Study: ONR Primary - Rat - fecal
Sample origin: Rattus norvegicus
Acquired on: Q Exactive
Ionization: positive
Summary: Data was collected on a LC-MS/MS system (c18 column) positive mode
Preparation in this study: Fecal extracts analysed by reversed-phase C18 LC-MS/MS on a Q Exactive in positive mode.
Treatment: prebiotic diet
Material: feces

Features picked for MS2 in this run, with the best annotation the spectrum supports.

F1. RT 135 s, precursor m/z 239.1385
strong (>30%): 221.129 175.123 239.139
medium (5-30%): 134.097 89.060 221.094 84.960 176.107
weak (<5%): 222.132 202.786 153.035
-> Composition C12H19N2O3+; not identified further. Estimated probability 0.99.
Fragment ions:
- 134.097 = C9H12N+
- 175.123 = C11H15N2+
- 176.107 = C11H14NO+
- 221.129 = C12H17N2O2+
- 239.139 = precursor

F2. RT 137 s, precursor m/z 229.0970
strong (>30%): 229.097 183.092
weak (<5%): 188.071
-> Best ion formula, uncertain: C13H13N2O2+. Estimated probability 0.76.
Fragment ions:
- 183.092 = C12H11N2+
- 188.071 = C11H10NO2+
- 229.097 = precursor
Candidates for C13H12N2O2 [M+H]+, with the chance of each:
- CC1=NC(C(=O)O)Cc2c1[nH]c1ccccc21, p=0.32
- not listed, p=0.68

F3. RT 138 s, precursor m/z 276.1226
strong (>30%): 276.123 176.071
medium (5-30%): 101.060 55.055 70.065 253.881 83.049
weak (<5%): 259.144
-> Composition C15H18NO4+; not identified further. Estimated probability 0.99.
Fragment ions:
- 55.055 = C4H7+
- 70.065 = C4H8N+
- 83.049 = C5H7O+
- 101.060 = C5H9O2+
- 176.071 = C10H10NO2+
- 276.123 = precursor

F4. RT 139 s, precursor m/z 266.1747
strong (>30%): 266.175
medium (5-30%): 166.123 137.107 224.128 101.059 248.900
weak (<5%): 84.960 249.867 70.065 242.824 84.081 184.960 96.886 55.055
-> Composition C15H24NO3+; not identified further. Estimated probability 0.99.
Fragment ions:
- 55.055 = C4H7+
- 70.065 = C4H8N+
- 84.081 = C5H10N+
- 101.059 = C5H9O2+
- 166.123 = C10H16NO+
- 224.128 = C12H18NO3+
- 266.175 = precursor

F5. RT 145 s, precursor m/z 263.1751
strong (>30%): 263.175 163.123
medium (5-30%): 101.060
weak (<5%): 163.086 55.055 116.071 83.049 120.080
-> Composition C15H23N2O2+; not identified further. Estimated probability 0.96.
Fragment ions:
- 55.055 = C4H7+
- 83.049 = C5H7O+
- 101.060 = C5H9O2+
- 116.071 = C5H10NO2+
- 120.080 = C8H10N+
- 163.086 = C9H11N2O+
- 163.123 = C10H15N2+
- 263.175 = precursor

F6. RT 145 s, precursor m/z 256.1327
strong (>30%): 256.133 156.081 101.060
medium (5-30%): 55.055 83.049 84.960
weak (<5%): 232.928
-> Likely formula C16H18NO2 ([M]+, ion C16H18NO2+). Class: Pyridines and derivatives. Estimated probability 0.95.
Fragment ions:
- 55.055 = C4H7+
- 83.049 = C5H7O+
- 101.060 = C5H9O2+
- 156.081 = C11H10N+
- 256.133 = precursor
Candidates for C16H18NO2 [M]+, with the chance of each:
- O=C(O)CCCC[n+]1ccc(-c2ccccc2)cc1 (in silico), p=0.18
- O=C(O)CCCC[n+]1cccc(-c2ccccc2)c1 (in silico), p=0.03
- not listed, p=0.79

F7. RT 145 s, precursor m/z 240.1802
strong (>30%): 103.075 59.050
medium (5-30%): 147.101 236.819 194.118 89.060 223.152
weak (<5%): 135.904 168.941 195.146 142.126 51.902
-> Tetraglyme, COCCOCCOCCOCCOC; C10H22O5, [M+NH4]+. No standard was run. Class: Organooxygen compounds. Estimated probability 0.97.
Fragment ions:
- 59.050 = C3H7O+
- 89.060 = C4H9O2+
- 103.075 = C5H11O2+
- 147.101 = C7H15O3+
Candidates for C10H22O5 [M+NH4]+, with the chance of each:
- Tetraglyme, COCCOCCOCCOCCOC, p=0.97
- not listed, p=0.03

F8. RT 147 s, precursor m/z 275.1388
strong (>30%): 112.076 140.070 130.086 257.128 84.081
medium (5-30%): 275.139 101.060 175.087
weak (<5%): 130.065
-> Likely formula C15H18N2O3 ([M+H]+, ion C15H19N2O3+). Estimated probability 0.96.
Fragment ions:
- 84.081 = C5H10N+
- 101.060 = C5H9O2+
- 112.076 = C6H10NO+
- 130.065 = C9H8N+
- 130.086 = C6H12NO2+
- 140.070 = C7H10NO2+
- 175.087 = C10H11N2O+
- 257.128 = C15H17N2O2+
- 275.139 = precursor
Candidates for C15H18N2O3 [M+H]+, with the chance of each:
- O=C(O)CCCCNCC(=O)c1c[nH]c2ccccc12 (in silico), p=0.10
- not listed, p=0.90

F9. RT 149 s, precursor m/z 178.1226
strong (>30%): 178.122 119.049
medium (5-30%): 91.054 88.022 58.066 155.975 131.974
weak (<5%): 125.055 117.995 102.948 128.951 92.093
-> Composition C11H16NO+; not identified further. Estimated probability 1.00.
Fragment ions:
- 58.066 = C3H8N+
- 91.054 = C7H7+
- 119.049 = C8H7O+
- 178.122 = precursor
Candidates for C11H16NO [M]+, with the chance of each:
- trimethyl(phenacyl)azanium, C[N+](C)(C)CC(=O)c1ccccc1, p=0.23
- (3-formylphenyl)methyl-trimethylazanium, C[N+](C)(C)Cc1cccc(C=O)c1, p=0.18
- (2-formylphenyl)methyl-trimethylazanium, C[N+](C)(C)Cc1ccccc1C=O, p=0.17
- (4-formylphenyl)methyl-trimethylazanium, C[N+](C)(C)Cc1ccc(C=O)cc1, p=0.04
- not listed, p=0.38

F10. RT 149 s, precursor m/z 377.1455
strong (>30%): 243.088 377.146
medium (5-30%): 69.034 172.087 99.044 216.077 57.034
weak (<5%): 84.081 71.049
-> Level 2: Riboflavin | C17H20N4O6 | [M+H]+ | Cc1cc2nc3c(O)nc(=O)nc-3n(CC(O)C(O)C(O)CO)c2cc1C. Belongs to Organoheterocyclic compounds > Pteridines and derivatives.
Fragment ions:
- 57.034 = C3H5O+
- 69.034 = C4H5O+
- 71.049 = C4H7O+
- 99.044 = C5H7O2+
- 172.087 = C10H10N3+
- 216.077 = C11H10N3O2+
- 243.088 = C12H11N4O2+
- 377.146 = precursor

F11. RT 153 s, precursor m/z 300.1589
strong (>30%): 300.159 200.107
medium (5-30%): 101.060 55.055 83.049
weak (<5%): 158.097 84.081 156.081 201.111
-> Composition C18H22NO3+; not identified further. Estimated probability 0.99.
Fragment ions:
- 55.055 = C4H7+
- 83.049 = C5H7O+
- 84.081 = C5H10N+
- 101.060 = C5H9O2+
- 156.081 = C11H10N+
- 158.097 = C11H12N+
- 200.107 = C13H14NO+
- 300.159 = precursor

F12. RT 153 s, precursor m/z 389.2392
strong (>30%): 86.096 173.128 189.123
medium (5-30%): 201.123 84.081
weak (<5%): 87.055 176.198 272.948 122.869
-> Likely formula C17H32N4O6 ([M+H]+, ion C17H33N4O6+). Class: Polypeptides. Estimated probability 0.98.
Fragment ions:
- 84.081 = C5H10N+
- 86.096 = C5H12N+
- 87.055 = C3H7N2O+
- 173.128 = C8H17N2O2+
- 189.123 = C8H17N2O3+
- 201.123 = C9H17N2O3+
Candidates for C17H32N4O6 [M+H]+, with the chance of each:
- CC(C)CC(NC(=O)C(N)CO)C(=O)NC(CC(C)C)C(=O)NCC(=O)O (in silico), p=0.12
- CCC(C)C(NC(=O)C(N)CO)C(=O)NC(CC(C)C)C(=O)NCC(=O)O (in silico), p=0.03
- not listed, p=0.85

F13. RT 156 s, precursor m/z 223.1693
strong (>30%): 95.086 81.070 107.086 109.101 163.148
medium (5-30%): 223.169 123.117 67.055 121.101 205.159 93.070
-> Composition C14H23O2+; not identified further. Estimated probability 1.00.
Fragment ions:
- 67.055 = C5H7+
- 81.070 = C6H9+
- 93.070 = C7H9+
- 95.086 = C7H11+
- 107.086 = C8H11+
- 109.101 = C8H13+
- 121.101 = C9H13+
- 123.117 = C9H15+
- 163.148 = C12H19+
- 205.159 = C14H21O+
- 223.169 = precursor

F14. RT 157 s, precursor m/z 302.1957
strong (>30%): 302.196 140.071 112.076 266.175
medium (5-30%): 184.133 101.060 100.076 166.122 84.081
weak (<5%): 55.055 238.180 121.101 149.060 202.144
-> Likely formula C15H27NO5 ([M+H]+, ion C15H28NO5+). Class: Fatty Acyls. Estimated probability 0.93.
Fragment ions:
- 55.055 = C4H7+
- 84.081 = C5H10N+
- 100.076 = C5H10NO+
- 101.060 = C5H9O2+
- 112.076 = C6H10NO+
- 121.101 = C9H13+
- 140.071 = C7H10NO2+
- 149.060 = C9H9O2+
- 166.122 = C10H16NO+
- 184.133 = C10H18NO2+
- 202.144 = C10H20NO3+
- 238.180 = C14H24NO2+
- 266.175 = C15H24NO3+
- 302.196 = precursor

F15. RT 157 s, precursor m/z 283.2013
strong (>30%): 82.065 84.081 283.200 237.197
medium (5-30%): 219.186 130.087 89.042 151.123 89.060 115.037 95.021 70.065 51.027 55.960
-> Composition C15H27N2O3+; not identified further. Class: Carboxylic acids and derivatives. Estimated probability 0.96.
Fragment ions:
- 70.065 = C4H8N+
- 82.065 = C5H8N+
- 84.081 = C5H10N+
- 130.087 = C6H12NO2+
- 151.123 = C9H15N2+
- 219.186 = C14H23N2+
- 237.197 = C14H25N2O+
- 283.200 = precursor

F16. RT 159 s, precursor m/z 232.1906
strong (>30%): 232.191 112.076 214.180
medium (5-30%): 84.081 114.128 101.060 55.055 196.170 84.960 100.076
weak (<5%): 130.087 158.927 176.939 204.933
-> Likely formula C12H25NO3 ([M+H]+, ion C12H26NO3+). Estimated probability 0.99.
Fragment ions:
- 55.055 = C4H7+
- 84.081 = C5H10N+
- 100.076 = C5H10NO+
- 101.060 = C5H9O2+
- 112.076 = C6H10NO+
- 114.128 = C7H16N+
- 130.087 = C6H12NO2+
- 196.170 = C12H22NO+
- 214.180 = C12H24NO2+
- 232.191 = precursor

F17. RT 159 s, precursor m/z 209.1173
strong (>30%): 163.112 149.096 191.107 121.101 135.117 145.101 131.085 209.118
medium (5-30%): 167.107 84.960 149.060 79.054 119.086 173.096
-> Composition C12H17O3+; not identified further. Estimated probability 1.00.
Fragment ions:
- 79.054 = C6H7+
- 119.086 = C9H11+
- 121.101 = C9H13+
- 131.085 = C10H11+
- 135.117 = C10H15+
- 145.101 = C11H13+
- 149.060 = C9H9O2+
- 149.096 = C10H13O+
- 163.112 = C11H15O+
- 167.107 = C10H15O2+
- 173.096 = C12H13O+
- 191.107 = C12H15O2+
- 209.118 = precursor

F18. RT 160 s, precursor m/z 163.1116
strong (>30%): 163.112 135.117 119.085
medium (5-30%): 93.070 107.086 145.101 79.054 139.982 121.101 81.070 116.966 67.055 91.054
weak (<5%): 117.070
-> Composition C11H15O+; not identified further. Estimated probability 1.00.
Fragment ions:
- 67.055 = C5H7+
- 79.054 = C6H7+
- 81.070 = C6H9+
- 91.054 = C7H7+
- 93.070 = C7H9+
- 107.086 = C8H11+
- 117.070 = C9H9+
- 119.085 = C9H11+
- 121.101 = C9H13+
- 135.117 = C10H15+
- 145.101 = C11H13+
- 163.112 = precursor

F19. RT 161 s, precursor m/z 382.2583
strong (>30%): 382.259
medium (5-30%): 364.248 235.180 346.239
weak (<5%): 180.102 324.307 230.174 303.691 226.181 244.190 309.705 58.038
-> Composition C21H36NO5+; not identified further. Estimated probability 0.93.
Fragment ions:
- 180.102 = C10H14NO2+
- 244.190 = C13H26NO3+
- 346.239 = C21H32NO3+
- 364.248 = C21H34NO4+
- 382.259 = precursor
Candidates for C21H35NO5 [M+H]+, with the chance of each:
- CCC1OC(=O)C(C)C(O)C(C)CC2(C)CC(C)C3(O2)OC1(C)C=C3CN, p=0.10
- OCC1C(O)C(O)C(O)C(O)N1CCCCCCCCCc1ccccc1, p=0.03
- CCCCCC(C)(O)C=CC1C(=NO)CC(O)C1CC=CCCCC(=O)O, p=0.03
- not listed, p=0.84

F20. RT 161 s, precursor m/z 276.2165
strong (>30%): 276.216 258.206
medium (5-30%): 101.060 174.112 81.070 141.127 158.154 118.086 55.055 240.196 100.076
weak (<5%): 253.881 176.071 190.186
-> Likely formula C14H29NO4 ([M+H]+, ion C14H30NO4+). Estimated probability 0.83.
Fragment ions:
- 55.055 = C4H7+
- 81.070 = C6H9+
- 100.076 = C5H10NO+
- 101.060 = C5H9O2+
- 118.086 = C5H12NO2+
- 141.127 = C9H17O+
- 158.154 = C9H20NO+
- 174.112 = C8H16NO3+
- 240.196 = C14H26NO2+
- 258.206 = C14H28NO3+
- 276.216 = precursor
